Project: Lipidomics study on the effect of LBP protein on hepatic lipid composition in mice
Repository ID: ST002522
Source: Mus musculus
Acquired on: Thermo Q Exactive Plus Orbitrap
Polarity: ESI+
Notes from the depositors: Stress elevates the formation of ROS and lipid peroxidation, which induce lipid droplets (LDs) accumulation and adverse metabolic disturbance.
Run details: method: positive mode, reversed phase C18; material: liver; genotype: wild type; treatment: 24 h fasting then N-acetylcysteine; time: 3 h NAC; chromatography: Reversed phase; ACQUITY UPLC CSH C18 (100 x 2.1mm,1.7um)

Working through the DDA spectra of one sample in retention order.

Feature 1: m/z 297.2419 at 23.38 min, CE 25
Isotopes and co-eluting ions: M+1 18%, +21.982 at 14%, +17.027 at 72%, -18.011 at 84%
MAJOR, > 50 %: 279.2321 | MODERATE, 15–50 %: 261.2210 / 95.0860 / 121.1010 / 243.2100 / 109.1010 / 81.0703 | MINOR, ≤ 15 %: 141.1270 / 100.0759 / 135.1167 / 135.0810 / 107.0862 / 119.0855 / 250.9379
Ion formula C18H33O3+; adduct and structure open.
Peak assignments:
279.2321 = C18H31O2+ (H2O lost)
261.2210 = C18H29O+ (2 H2O lost)
141.1270 = C9H17O+
135.1167 = C10H15+
135.0810 = C9H11O+
121.1010 = C9H13+
119.0855 = C9H11+
109.1010 = C8H13+
107.0862 = C8H11+
95.0860 = C7H11+
81.0703 = C6H9+

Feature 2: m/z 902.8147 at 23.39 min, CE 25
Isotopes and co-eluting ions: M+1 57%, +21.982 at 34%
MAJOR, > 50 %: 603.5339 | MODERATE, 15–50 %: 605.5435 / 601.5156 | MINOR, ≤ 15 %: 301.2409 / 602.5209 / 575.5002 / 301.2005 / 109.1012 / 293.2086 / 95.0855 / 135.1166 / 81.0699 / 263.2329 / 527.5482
Level 3: TG 54:3 | C57H104O6 | [M+NH4]+.
Peak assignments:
603.5339 = C39H71O4+
301.2409 = C20H31NO+•
301.2005 = C16H29O5+
135.1166 = C10H15+
109.1012 = C8H13+
95.0855 = C7H11+
81.0699 = C6H9+

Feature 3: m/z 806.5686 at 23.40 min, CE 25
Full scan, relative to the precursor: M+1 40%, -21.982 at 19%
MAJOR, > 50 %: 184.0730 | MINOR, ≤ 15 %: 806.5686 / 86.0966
[M+H]+ of PC 38:6, C46H80NO8P.
Peak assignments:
806.5686 = precursor
184.0730 = C5H15NO4P+
86.0966 = C5H12N+

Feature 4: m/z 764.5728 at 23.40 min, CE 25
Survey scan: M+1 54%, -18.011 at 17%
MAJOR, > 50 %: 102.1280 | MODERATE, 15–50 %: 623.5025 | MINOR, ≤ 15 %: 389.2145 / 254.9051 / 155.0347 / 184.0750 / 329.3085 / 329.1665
No confident match or formula.

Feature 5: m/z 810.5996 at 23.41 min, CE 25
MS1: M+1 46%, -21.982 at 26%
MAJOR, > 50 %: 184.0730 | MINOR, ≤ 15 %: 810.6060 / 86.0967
[M+H]+ of PC 38:4, C46H84NO8P (rule-based lipid annotation).
Peak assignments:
810.6060 = precursor
184.0730 = C5H15NO4P+
86.0967 = C5H12N+

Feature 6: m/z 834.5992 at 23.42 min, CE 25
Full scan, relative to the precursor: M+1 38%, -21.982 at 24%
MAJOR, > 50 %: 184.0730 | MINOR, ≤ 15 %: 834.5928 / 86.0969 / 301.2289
Lipid: PC 40:6 (C48H84NO8P, [M+H]+).
Peak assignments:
834.5928 = precursor
184.0730 = C5H15NO4P+
86.0969 = C5H12N+

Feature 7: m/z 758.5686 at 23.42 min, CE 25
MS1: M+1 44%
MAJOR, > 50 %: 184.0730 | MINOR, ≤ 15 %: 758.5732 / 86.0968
PC 34:2, C42H80NO8P, [M+H]+; phosphatidylcholine by its class-specific fragments.
Peak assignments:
758.5732 = precursor
184.0730 = C5H15NO4P+

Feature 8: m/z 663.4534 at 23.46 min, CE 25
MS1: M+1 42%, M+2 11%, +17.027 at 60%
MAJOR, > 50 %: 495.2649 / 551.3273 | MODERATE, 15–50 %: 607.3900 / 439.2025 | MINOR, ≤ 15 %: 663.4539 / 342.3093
Neutral formula C42H63O4P ([M+H]+); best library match Tris(2,4-di-tert-butylphenyl)phosphate, SMILES CC(C)(C)c1ccc(OP(=O)(Oc2ccc(C(C)(C)C)cc2C(C)(C)C)Oc2ccc(C(C)(C)C)cc2C(C)(C)C)c(C(C)(C)C)c1.
Peak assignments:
663.4539 = precursor
607.3900 = C38H56O4P+ (C4H8 lost)
551.3273 = C34H48O4P+
495.2649 = C30H40O4P+
439.2025 = C26H32O4P+

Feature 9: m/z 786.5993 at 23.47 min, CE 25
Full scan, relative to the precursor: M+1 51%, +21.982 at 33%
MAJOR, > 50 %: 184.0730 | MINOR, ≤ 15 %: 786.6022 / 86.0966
Ion formula C44H85NO8P+; adduct and structure open.
Peak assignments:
786.6022 = precursor
184.0730 = C5H15NO4P+

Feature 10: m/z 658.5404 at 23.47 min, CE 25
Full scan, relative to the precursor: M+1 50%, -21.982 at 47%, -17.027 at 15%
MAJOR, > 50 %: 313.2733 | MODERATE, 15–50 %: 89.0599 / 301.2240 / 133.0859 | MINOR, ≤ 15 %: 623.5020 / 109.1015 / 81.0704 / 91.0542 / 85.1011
Ion formula C41H72NO5+; adduct and structure open.
Peak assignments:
623.5020 = C41H67O4+ (H2O + NH3 lost)
313.2733 = C19H37O3+
109.1015 = C8H13+
91.0542 = C7H7+
85.1011 = C6H13+
81.0704 = C6H9+

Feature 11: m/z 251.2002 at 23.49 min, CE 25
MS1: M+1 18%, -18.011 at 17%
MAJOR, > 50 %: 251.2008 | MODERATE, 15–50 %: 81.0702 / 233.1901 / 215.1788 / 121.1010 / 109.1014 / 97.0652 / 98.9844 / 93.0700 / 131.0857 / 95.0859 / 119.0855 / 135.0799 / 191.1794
Ion formula C16H27O2+; adduct and structure open.
Peak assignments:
251.2008 = precursor
233.1901 = C16H25O+ (H2O lost)
191.1794 = C14H23+ (C2H4O2 lost)
135.0799 = C9H11O+
131.0857 = C10H11+
121.1010 = C9H13+
119.0855 = C9H11+
109.1014 = C8H13+
97.0652 = C6H9O+
95.0859 = C7H11+
93.0700 = C7H9+
81.0702 = C6H9+

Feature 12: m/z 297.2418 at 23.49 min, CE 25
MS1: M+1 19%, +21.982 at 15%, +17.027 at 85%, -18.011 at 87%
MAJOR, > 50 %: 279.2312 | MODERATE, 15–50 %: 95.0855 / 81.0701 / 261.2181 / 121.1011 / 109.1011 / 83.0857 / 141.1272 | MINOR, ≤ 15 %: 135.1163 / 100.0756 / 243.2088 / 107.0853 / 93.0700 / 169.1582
Ion formula C18H33O3+; adduct and structure open.
Peak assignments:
279.2312 = C18H31O2+ (H2O lost)
169.1582 = C11H21O+
141.1272 = C9H17O+
135.1163 = C10H15+
121.1011 = C9H13+
109.1011 = C8H13+
107.0853 = C8H11+
95.0855 = C7H11+
93.0700 = C7H9+
83.0857 = C6H11+
81.0701 = C6H9+

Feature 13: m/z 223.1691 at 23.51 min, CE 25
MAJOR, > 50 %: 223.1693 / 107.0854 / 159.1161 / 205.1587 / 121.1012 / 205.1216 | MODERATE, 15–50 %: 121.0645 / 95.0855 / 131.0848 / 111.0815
Ion formula C14H23O2+; adduct and structure open.
Structure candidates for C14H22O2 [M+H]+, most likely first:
6,10,10-trimethyl-11-oxatricyclo[7.2.1.01,6]dodecan-3-one, CC1(C)OC23CC(=O)CCC2(C)CCC1C3, p=11%
CC1(O)CCC2C(=O)CCC3C(C21)C3(C)C, p=9%
2-methyl-4-(2-methyl-4-oxocyclohexyl)cyclohexan-1-one, CC1CC(C2CCC(=O)CC2C)CCC1=O, p=8%
not listed, p=72%
Peak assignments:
223.1693 = precursor
205.1587 = C14H21O+ (H2O lost)
121.1012 = C9H13+
121.0645 = C8H9O+
111.0815 = C7H11O+
107.0854 = C8H11+
95.0855 = C7H11+

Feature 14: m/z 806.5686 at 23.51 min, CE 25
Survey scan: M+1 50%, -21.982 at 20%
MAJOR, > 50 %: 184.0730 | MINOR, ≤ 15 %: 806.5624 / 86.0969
[M+H]+ of PC 38:6, C46H80NO8P.
Peak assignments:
806.5624 = precursor
184.0730 = C5H15NO4P+
86.0969 = C5H12N+

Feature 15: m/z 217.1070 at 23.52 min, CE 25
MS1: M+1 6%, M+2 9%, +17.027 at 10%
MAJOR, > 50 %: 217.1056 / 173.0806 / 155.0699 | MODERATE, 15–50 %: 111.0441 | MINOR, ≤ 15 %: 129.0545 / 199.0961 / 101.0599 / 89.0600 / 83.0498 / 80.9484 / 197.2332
No confident match or formula.

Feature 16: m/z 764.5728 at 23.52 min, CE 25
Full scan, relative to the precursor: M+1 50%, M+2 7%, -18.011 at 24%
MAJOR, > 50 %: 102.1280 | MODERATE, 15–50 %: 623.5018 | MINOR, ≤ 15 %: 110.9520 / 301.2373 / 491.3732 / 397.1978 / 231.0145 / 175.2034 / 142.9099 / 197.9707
Unknown.

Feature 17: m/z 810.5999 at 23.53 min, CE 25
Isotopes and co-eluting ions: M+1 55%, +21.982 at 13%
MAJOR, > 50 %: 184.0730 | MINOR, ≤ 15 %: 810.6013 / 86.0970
PC 38:4, C46H84NO8P, [M+H]+; phosphatidylcholine by its class-specific fragments. Sum composition; the individual chains are not resolved.
Peak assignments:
810.6013 = precursor
184.0730 = C5H15NO4P+

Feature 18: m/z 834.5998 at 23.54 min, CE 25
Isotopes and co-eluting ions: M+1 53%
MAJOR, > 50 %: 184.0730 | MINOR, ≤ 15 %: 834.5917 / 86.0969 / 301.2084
Level 3: PC 40:6 | C48H84NO8P | [M+H]+.
Peak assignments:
184.0730 = C5H15NO4P+
86.0969 = C5H12N+

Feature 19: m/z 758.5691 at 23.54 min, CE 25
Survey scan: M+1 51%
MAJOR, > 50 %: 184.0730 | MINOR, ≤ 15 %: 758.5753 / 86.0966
Lipid: PC 34:2 (C42H80NO8P, [M+H]+).
Peak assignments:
758.5753 = precursor
184.0730 = C5H15NO4P+

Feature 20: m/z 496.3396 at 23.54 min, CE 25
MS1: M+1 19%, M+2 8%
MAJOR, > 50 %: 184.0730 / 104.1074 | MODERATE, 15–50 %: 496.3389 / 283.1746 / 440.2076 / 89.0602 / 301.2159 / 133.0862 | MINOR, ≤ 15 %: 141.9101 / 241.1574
Level 3: LPC 16:0 | C24H50NO7P | [M+H]+. Branching and the place of the chain on the backbone are not determined.
Peak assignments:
496.3389 = precursor
241.1574 = C10H26O4P+
184.0730 = C5H15NO4P+
104.1074 = C5H14NO+

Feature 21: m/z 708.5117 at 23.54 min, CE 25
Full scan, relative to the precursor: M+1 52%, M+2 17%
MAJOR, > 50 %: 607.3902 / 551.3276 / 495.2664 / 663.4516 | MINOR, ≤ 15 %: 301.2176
No confident match or formula.

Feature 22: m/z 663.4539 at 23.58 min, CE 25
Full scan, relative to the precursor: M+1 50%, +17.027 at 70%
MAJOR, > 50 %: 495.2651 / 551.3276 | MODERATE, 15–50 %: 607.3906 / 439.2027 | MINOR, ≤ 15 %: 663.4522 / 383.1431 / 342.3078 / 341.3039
Neutral formula C42H63O4P ([M+H]+); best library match Tris(2,4-di-tert-butylphenyl)phosphate, SMILES CC(C)(C)c1ccc(OP(=O)(Oc2ccc(C(C)(C)C)cc2C(C)(C)C)Oc2ccc(C(C)(C)C)cc2C(C)(C)C)c(C(C)(C)C)c1. Possibly an in-source product of 21.
Peak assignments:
663.4522 = precursor
607.3906 = C38H56O4P+ (C4H8 lost)
551.3276 = C34H48O4P+
495.2651 = C30H40O4P+
439.2027 = C26H32O4P+
383.1431 = C22H24O4P+

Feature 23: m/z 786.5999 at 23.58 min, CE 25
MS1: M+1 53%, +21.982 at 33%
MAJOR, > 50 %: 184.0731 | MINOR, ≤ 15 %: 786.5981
Level 3: PC 36:2 | C44H84NO8P | [M+H]+.
Peak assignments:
786.5981 = precursor
184.0731 = C5H15NO4P+

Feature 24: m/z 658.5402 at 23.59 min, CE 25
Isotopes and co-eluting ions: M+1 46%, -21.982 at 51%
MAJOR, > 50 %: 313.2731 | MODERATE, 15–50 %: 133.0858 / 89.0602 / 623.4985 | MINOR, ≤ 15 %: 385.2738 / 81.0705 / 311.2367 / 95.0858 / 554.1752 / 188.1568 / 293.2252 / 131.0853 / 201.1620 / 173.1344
Ion C41H72NO5+, likely [M+NH4]+ of C41H68O5; structure open. Class: Glycerolipids.
Peak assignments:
385.2738 = C25H37O3+
313.2731 = C19H37O3+
311.2367 = C22H31O+
131.0853 = C10H11+
95.0858 = C7H11+
81.0705 = C6H9+

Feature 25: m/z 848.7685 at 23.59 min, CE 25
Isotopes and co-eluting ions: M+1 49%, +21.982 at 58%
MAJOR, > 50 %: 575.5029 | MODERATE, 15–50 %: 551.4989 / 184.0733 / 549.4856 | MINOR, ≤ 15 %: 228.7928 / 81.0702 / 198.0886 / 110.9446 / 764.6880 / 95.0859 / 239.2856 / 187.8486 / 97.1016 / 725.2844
Ion C53H102NO6+, likely [M+NH4]+ of C53H98O6; structure open.
Peak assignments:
575.5029 = C37H67O4+
198.0886 = C10H14O4+•
184.0733 = C9H12O4+•
97.1016 = C7H13+
95.0859 = C7H11+
81.0702 = C6H9+

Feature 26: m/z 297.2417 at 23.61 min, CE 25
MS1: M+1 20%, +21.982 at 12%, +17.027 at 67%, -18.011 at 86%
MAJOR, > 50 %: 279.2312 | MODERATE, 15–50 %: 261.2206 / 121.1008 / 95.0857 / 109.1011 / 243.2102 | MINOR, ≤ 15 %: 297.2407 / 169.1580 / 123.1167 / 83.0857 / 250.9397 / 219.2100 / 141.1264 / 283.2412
Ion formula C18H33O3+; adduct and structure open.
Peak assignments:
297.2407 = precursor
279.2312 = C18H31O2+ (H2O lost)
261.2206 = C18H29O+ (2 H2O lost)
243.2102 = C18H27+ (3 H2O lost)
123.1167 = C9H15+
121.1008 = C9H13+
109.1011 = C8H13+
95.0857 = C7H11+
83.0857 = C6H11+

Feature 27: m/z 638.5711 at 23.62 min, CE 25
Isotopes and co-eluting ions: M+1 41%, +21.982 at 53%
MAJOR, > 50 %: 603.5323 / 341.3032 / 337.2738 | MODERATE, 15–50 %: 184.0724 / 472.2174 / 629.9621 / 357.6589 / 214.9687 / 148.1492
Lipid: DG 18:0_18:2 (C39H72O5, [M+NH4]+). Chain lengths come from the fragments; sn-positions and double-bond positions are open.
Peak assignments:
337.2738 = C21H37O3+

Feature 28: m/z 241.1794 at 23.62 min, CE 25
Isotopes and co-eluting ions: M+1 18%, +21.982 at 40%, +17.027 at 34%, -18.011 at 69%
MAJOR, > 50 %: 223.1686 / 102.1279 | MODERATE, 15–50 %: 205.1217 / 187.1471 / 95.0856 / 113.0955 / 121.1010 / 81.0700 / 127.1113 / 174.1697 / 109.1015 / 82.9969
Ion formula C14H25O3+; adduct and structure open. Another ion of the same compound would help confirm this.
Peak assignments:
223.1686 = C14H23O2+ (H2O lost)
127.1113 = C8H15O+
121.1010 = C9H13+
113.0955 = C7H13O+
109.1015 = C8H13+
95.0856 = C7H11+
81.0700 = C6H9+

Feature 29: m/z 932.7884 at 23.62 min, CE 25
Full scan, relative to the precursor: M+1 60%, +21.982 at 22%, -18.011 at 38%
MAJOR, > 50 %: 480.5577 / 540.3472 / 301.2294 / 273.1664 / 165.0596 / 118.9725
Unassigned.

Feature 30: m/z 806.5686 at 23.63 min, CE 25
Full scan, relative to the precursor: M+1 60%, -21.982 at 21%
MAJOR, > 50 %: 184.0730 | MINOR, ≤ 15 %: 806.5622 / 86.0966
Level 3: PC 38:6 | C46H80NO8P | [M+H]+.
Peak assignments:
806.5622 = precursor
184.0730 = C5H15NO4P+
